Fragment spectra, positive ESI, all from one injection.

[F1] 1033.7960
strong (>30%): 81.071 [C6H9+] 83.086 [C6H11+] 88.113 [C5H14N+] 91.934 93.071 [C7H9+] 95.086 [C7H11+] 107.086 [C8H11+] 109.102 [C8H13+] 159.118 [C12H15+] 367.336
medium (5-30%): 79.055 [C6H7+] 91.055 [C7H7+] 97.102 [C7H13+] 105.071 [C8H9+] 121.102 [C9H13+] 147.117 [C11H15+] 149.133 [C11H17+] 761.386
Call: The ion is C67H105N2O6+. Another ion of the same compound would help confirm this. Elutes at 15.3 min.

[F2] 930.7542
strong (>30%): 67.055 [C5H7+] 69.071 [C5H9+] 79.055 [C6H7+] 81.071 [C6H9+] 88.113 91.055 [C7H7+] 93.071 [C7H9+] 95.086 [C7H11+] 105.071 [C8H9+] 107.086 [C8H11+] 109.102 [C8H13+] 121.102 [C9H13+] 585.490 [C38H65O4+]
medium (5-30%): 83.086 [C6H11+] 84.912 97.102 [C7H13+] 119.086 [C9H11+] 135.118 [C10H15+]
Call: The ion is C60H100NO6+. Class: Glycerolipids. Elutes at 15.5 min.

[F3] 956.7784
strong (>30%): 67.055 [C5H7+] 69.071 [C5H9+] 79.055 [C6H7+] 81.071 [C6H9+] 88.113 91.055 [C7H7+] 93.071 [C7H9+] 95.086 [C7H11+] 105.071 [C8H9+] 107.086 [C8H11+] 109.102 [C8H13+] 117.071 [C9H9+] 119.086 [C9H11+] 121.102 [C9H13+] 131.086 [C10H11+] 133.102 [C10H13+] 623.503 [C41H67O4+] 635.505 [C42H67O4+]
Call: The ion is C62H102NO6+. Class: Glycerolipids. Elutes at 15.5 min.

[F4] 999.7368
strong (>30%): 999.745 [precursor]
medium (5-30%): 74.097 79.055 [C6H7+] 81.071 [C6H9+] 83.087 [C6H11+] 91.055 [C7H7+] 93.071 [C7H9+] 95.087 [C7H11+] 102.129 105.071 [C8H9+] 107.086 [C8H11+] 109.102 [C8H13+] 671.507
weak (<5%): 111.085 117.071 [C9H9+] 119.086 [C9H11+] 121.102 [C9H13+] 135.118 [C10H15+]
Call: Ion formula probably C65H100NaO6+. Elutes at 15.7 min.

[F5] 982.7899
strong (>30%): 69.071 [C5H9+] 79.055 [C6H7+] 81.071 [C6H9+] 83.086 [C6H11+] 88.113 91.055 [C7H7+] 93.071 [C7H9+] 95.086 [C7H11+] 105.071 [C8H9+] 107.086 [C8H11+] 109.102 [C8H13+] 119.086 [C9H11+] 121.102 [C9H13+] 131.086 [C10H11+] 551.507 [C35H67O4+] 637.521 [C42H69O4+] 649.522 [C43H69O4+] 709.478
Call: The ion is C64H104NO6+. Class: Glycerolipids. Elutes at 15.7 min.

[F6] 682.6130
strong (>30%): 81.071 [C6H9+] 95.086 [C7H11+] 105.071 [C8H9+] 109.102 [C8H13+] 132.139 133.102 [C10H13+] 147.117 [C11H15+] 159.117 [C12H15+] 161.133 [C12H17+] 367.337 [C27H43+] 369.353 [C27H45+] 385.348 [C27H45O+]
medium (5-30%): 69.071 [C5H9+] 83.086 [C6H11+] 107.086 [C8H11+] 135.117 [C10H15+] 368.341 370.356
Call: The ion is C45H80NO3+. Class: Steroids and steroid derivatives. Elutes at 15.7 min.

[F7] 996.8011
strong (>30%): 69.071 [C5H9+] 79.055 [C6H7+] 81.071 [C6H9+] 91.055 [C7H7+] 93.071 [C7H9+] 95.086 [C7H11+] 105.071 [C8H9+] 107.086 [C8H11+] 117.071 [C9H9+] 119.086 [C9H11+] 131.086 [C10H11+] 649.521 [C43H69O4+] 651.537 [C43H71O4+] 652.540
medium (5-30%): 109.102 [C8H13+] 121.102 [C9H13+] 133.102 [C10H13+] 145.102 [C11H13+]
Call: Lipid: TG 62:12 (C65H102O6, [M+NH4]+). Only the total of carbons and double bonds is known. Elutes at 15.8 min.

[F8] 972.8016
strong (>30%): 69.071 [C5H9+] 79.055 [C6H7+] 81.071 [C6H9+] 83.086 [C6H11+] 91.055 [C7H7+] 93.071 [C7H9+] 95.086 [C7H11+] 105.071 [C8H9+] 107.086 [C8H11+] 109.102 [C8H13+] 117.070 [C9H9+] 119.086 [C9H11+] 121.102 [C9H13+] 131.086 [C10H11+] 133.102 [C10H13+] 625.521 [C41H69O4+] 627.536 [C41H71O4+] 651.535 [C43H71O4+]
Call: Level 3: TG 60:10 | C63H102O6 | [M+NH4]+. Sum composition; the individual chains are not resolved. Elutes at 16.0 min.

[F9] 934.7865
strong (>30%): 67.055 [C5H7+] 81.071 [C6H9+] 93.071 [C7H9+] 95.086 [C7H11+] 589.521 [C38H69O4+]
medium (5-30%): 69.071 [C5H9+] 71.086 [C5H11+] 79.055 [C6H7+] 83.086 [C6H11+] 91.055 [C7H7+] 97.102 [C7H13+] 105.071 [C8H9+] 107.086 [C8H11+] 109.102 [C8H13+] 119.086 [C9H11+] 121.102 [C9H13+] 339.290 [C21H39O3+] 590.526
Call: triacylglycerol; TG 57:8; C60H100O6; [M+NH4]+. Elutes at 16.1 min.

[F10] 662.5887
strong (>30%): 369.353 [C27H45+]
medium (5-30%): 69.071 [C5H9+] 81.071 [C6H9+] 83.086 [C6H11+] 95.086 [C7H11+] 97.102 [C7H13+] 105.070 [C8H9+] 107.086 [C8H11+] 109.102 [C8H13+] 121.102 [C9H13+] 123.117 [C9H15+] 133.102 [C10H13+] 135.117 [C10H15+] 147.117 [C11H15+] 149.133 [C11H17+] 161.133 [C12H17+] 175.149 [C13H19+] 370.356
Call: Level 3: CE 18:4 | C45H72O2 | [M+NH4]+. Elutes at 16.3 min.

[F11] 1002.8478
strong (>30%): 79.055 [C6H7+] 81.071 [C6H9+] 91.055 [C7H7+] 93.071 [C7H9+] 95.086 [C7H11+] 657.583 [C43H77O4+]
medium (5-30%): 83.086 [C6H11+] 105.071 [C8H9+] 107.086 [C8H11+] 109.102 [C8H13+] 117.071 [C9H9+] 119.086 [C9H11+] 121.102 [C9H13+] 131.086 [C10H11+] 133.102 [C10H13+] 145.102 [C11H13+] 647.501 658.592 [C46H76NO+]
Call: The ion is C65H112NO6+. Class: Glycerolipids. Elutes at 16.6 min.

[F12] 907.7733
strong (>30%): 907.775 [precursor]
medium (5-30%): 67.055 [C5H7+] 69.071 [C5H9+] 74.097 81.071 [C6H9+] 83.086 [C6H11+] 95.086 [C7H11+] 97.102 [C7H13+] 109.102 [C8H13+] 121.102 [C9H13+] 603.537 625.518 [C39H70NaO4+]
weak (<5%): 91.929 93.071 [C7H9+] 100.866 111.118 [C8H15+] 135.117 [C10H15+] 604.543
Call: Ion C57H104NaO6+, likely [M+Na]+ of C57H104O6; structure open. Class: Glycerolipids. Elutes at 16.8 min.

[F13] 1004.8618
strong (>30%): 79.055 [C6H7+] 81.071 [C6H9+] 91.055 [C7H7+] 95.086 [C7H11+] 659.600 [C43H79O4+] 660.597 [C42H78NO4+]
medium (5-30%): 83.086 [C6H11+] 88.113 93.071 [C7H9+] 97.102 [C7H13+] 105.070 [C8H9+] 107.086 [C8H11+] 109.102 [C8H13+] 118.123 121.101 [C9H13+] 131.086 [C10H11+] 649.524 [C43H69O4+] 705.580
Call: The ion is C65H114NO6+. Class: Glycerolipids. Elutes at 16.8 min.

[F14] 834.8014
strong (>30%): 71.086 [C5H11+] 83.086 [C6H11+] 85.102 [C6H13+] 535.507 537.526 [C35H69O3+] 561.527 [C37H69O3+]
medium (5-30%): 67.055 [C5H7+] 69.071 [C5H9+] 81.071 [C6H9+] 91.929 95.086 [C7H11+] 97.102 [C7H13+] 109.102 [C8H13+] 119.049 [C8H7O+] 184.074 538.530 562.527 [C36H68NO3+] 575.500
Call: The ion is C53H104NO5+. Class: Glycerolipids. Elutes at 17.0 min.

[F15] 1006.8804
strong (>30%): 81.071 [C6H9+] 95.086 [C7H11+] 661.616 [C43H81O4+]
medium (5-30%): 71.086 [C5H11+] 79.055 [C6H7+] 83.086 [C6H11+] 88.113 91.055 [C7H7+] 93.071 [C7H9+] 97.102 [C7H13+] 109.102 [C8H13+] 121.102 [C9H13+] 133.101 [C10H13+] 135.117 [C10H15+] 149.133 [C11H17+] 311.239 [C22H31O+] 369.352 [C27H45+] 662.616 [C42H80NO4+]
Call: The ion is C65H116NO6+. Class: Glycerolipids. Elutes at 17.2 min.

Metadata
Source: Homo sapiens
Acquired on: Q-Exactive
Preparation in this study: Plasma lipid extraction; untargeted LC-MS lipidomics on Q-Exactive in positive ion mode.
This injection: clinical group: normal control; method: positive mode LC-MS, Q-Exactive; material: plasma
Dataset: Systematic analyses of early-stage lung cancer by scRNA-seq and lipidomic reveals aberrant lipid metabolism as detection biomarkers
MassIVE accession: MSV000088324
